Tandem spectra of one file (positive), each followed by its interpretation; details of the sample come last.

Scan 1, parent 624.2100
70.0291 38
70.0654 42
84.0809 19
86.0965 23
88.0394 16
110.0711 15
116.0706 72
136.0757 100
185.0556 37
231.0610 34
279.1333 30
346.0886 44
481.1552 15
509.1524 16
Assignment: Fragments: 346.0886 C12H16N3O9+, 185.0556 C7H9N2O4+, 136.0757 C8H10NO+, 116.0706 C5H10NO2+, 70.0654 C4H8N+, 70.0291 C3H4NO+. Likely formula C26H33N5O13 ([M+H]+, ion C26H34N5O13+). Retention 95 s.

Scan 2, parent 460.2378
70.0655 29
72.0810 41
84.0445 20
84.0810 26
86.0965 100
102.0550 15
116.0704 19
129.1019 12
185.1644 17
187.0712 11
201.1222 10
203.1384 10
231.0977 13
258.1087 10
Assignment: Likely formula C19H33N5O8 ([M+H]+, ion C19H34N5O8+). Retention 69 s.

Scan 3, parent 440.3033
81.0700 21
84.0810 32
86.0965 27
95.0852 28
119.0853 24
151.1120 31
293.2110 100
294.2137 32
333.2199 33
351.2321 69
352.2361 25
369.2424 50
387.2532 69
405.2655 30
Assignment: Assigned ions: 387.2532 C24H35O4+, 369.2424 C24H33O3+, 351.2321 C24H31O2+, 293.2110 C18H29O3+. The ion is C24H42NO6+. Retention 207 s.

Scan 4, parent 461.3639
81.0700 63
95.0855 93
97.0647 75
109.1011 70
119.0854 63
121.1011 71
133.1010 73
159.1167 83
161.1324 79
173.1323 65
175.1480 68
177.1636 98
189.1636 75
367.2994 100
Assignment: Fragments: 367.2994 C26H39O+, 177.1636 C13H21+, 95.0855 C7H11+. Likely formula C29H48O4 ([M+H]+, ion C29H49O4+). Retention 296 s.

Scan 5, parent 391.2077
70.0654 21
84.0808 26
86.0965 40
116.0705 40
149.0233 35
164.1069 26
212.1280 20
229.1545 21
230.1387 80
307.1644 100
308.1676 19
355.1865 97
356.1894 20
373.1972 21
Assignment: Likely formula C17H30N2O8 ([M+H]+, ion C17H31N2O8+). Retention 91 s.
Ranked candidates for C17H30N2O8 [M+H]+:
  CC(C)CC(NCC(=O)C(O)C(O)C(O)CO)C(=O)N1CCCC1C(=O)O (in silico): 0.15
  none of these: 0.85

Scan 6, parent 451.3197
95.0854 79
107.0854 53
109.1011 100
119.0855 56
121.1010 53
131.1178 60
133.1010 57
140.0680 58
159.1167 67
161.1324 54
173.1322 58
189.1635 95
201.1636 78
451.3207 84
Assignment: The ion is C30H43O3+. Retention 293 s.

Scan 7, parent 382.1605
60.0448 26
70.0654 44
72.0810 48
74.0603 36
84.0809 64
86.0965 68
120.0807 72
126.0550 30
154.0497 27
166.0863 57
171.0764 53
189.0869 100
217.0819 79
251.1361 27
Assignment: Likely formula C17H23N3O7 ([M+H]+, ion C17H24N3O7+). Retention 90 s.
Ranked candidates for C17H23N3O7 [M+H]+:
  Asp-Thr-Phe, CC(O)C(NC(=O)C(N)CC(=O)O)C(=O)NC(Cc1ccccc1)C(=O)O: 0.09
  Ser-Glu-Phe, NC(CO)C(=O)NC(CCC(=O)O)C(=O)NC(Cc1ccccc1)C(=O)O: 0.07
  Glu-Ser-Phe, NC(CCC(=O)O)C(=O)NC(CO)C(=O)NC(Cc1ccccc1)C(=O)O: 0.04
  none of these: 0.80

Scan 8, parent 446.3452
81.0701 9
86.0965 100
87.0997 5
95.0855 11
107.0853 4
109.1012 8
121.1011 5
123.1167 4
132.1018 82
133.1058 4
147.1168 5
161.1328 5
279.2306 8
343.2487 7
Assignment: Likely formula C24H47NO6 ([M+H]+, ion C24H48NO6+). Retention 221 s.
Ranked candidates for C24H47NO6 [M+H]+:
  CC(C)CC(NC(=O)CCCCCCCC(O)C(O)CCCCCCCCO)C(=O)O (in silico): 0.11
  CCC(C)C(NC(=O)CCCCCCCC(O)C(O)CCCCCCCCO)C(=O)O (in silico): 0.08
  none of these: 0.81

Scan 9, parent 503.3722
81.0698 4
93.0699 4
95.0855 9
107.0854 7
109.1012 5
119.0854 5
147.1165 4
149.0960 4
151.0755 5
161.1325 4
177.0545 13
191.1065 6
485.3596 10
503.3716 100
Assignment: Formula only (level 4): ion C31H51O5+; adduct uncertain. Retention 305 s.

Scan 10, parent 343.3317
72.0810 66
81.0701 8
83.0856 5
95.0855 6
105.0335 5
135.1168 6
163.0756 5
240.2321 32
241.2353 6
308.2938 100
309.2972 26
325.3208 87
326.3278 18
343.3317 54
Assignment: Likely formula C20H42N2O2 ([M+H]+, ion C20H43N2O2+). Retention 253 s.
Ranked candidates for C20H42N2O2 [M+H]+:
  CCCCCCCC(O)CCCCCCCC(=O)NCCCCN (in silico): 0.04
  CCCCCCCCC(O)CCCCCCC(=O)NCCCCN (in silico): 0.03
  CCCCCCCCCC(O)CCCCCC(=O)NCCCCN (in silico): 0.03
  NCCCCNC(=O)CCCCCCCCCCCCCCCO (in silico): 0.03
  none of these: 0.87

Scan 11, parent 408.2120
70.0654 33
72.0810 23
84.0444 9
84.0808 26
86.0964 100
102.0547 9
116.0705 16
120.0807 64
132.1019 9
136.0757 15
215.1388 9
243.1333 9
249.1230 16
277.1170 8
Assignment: Assigned ions: 86.0964 C5H12N+, 84.0808 C5H10N+, 72.0810 C4H10N+, 70.0654 C4H8N+. Likely formula C20H29N3O6 ([M+H]+, ion C20H30N3O6+). Retention 158 s.

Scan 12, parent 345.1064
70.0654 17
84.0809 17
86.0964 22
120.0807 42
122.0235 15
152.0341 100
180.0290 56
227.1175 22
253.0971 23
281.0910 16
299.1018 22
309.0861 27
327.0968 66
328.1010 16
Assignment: Likely formula C17H16N2O6 ([M+H]+, ion C17H17N2O6+). Retention 176 s.
Ranked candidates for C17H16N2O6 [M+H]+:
  O=Cc1ccc(C(=O)O)n1CC(=O)NC(Cc1ccccc1)C(=O)O (in silico): 0.15
  none of these: 0.85

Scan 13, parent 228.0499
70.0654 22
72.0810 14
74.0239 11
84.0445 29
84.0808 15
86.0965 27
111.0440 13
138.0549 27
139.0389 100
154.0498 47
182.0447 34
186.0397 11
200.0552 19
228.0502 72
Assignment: The ion is C9H10NO6+. Retention 35 s.

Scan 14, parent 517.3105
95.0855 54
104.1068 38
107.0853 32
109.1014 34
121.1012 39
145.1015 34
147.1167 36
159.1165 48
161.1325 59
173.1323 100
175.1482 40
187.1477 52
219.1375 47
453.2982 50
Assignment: Likely formula C30H44O7 ([M+H]+, ion C30H45O7+). Retention 245 s.

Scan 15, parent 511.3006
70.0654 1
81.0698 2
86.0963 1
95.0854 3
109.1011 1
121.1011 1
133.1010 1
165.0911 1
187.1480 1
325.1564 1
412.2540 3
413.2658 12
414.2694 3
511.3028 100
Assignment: Likely formula C29H44O6 ([M+Na]+, ion C29H44NaO6+). Retention 240 s.

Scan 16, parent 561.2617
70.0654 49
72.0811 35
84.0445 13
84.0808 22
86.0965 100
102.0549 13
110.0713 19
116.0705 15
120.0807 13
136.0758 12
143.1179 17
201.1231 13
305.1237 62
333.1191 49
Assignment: The ion is C24H38N6NaO8+. Another ion of the same compound would help confirm this. Retention 137 s.

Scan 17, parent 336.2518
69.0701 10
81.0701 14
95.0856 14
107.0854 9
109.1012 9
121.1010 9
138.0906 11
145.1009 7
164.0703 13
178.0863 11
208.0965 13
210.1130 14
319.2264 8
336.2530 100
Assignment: The ion is C20H34NO3+. Retention 205 s.

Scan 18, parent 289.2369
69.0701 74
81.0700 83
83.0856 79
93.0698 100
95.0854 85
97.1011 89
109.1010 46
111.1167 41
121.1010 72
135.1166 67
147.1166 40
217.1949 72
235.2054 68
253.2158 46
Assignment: Assigned ions: 97.1011 C7H13+, 95.0854 C7H11+, 93.0698 C7H9+. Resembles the [M+H]+ spectrum of FA 18:1;O2 (m/z 315.2530); the precursor differs by -C2H2. Likely C16H32O4, observed as [M+H]+. The link is tentative. Retention 235 s.

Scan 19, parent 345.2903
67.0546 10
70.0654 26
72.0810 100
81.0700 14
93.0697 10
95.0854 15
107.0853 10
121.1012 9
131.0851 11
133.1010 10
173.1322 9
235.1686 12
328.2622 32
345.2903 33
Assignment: Best ion formula, uncertain: C22H37N2O+. Retention 239 s.

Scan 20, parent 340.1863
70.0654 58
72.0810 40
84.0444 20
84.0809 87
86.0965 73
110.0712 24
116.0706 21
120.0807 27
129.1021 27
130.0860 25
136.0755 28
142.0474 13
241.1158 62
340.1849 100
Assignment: Likely formula C14H27N3O5 ([M+Na]+, ion C14H27N3NaO5+). Retention 86 s.

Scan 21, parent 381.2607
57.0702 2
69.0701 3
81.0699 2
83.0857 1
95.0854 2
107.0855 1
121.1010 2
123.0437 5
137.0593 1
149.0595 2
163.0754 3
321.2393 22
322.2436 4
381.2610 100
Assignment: The ion is C20H38NaO5+. Another ion of the same compound would help confirm this. Retention 303 s.

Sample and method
Organism or sample type: Mus musculus
Acquired on: Q Exactive
Strain: C57BL/6N
Method: C18 UHPLC, Q Exactive, positive mode
Material: feces
Study: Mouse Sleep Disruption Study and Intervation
Keywords: Sleep Disruption
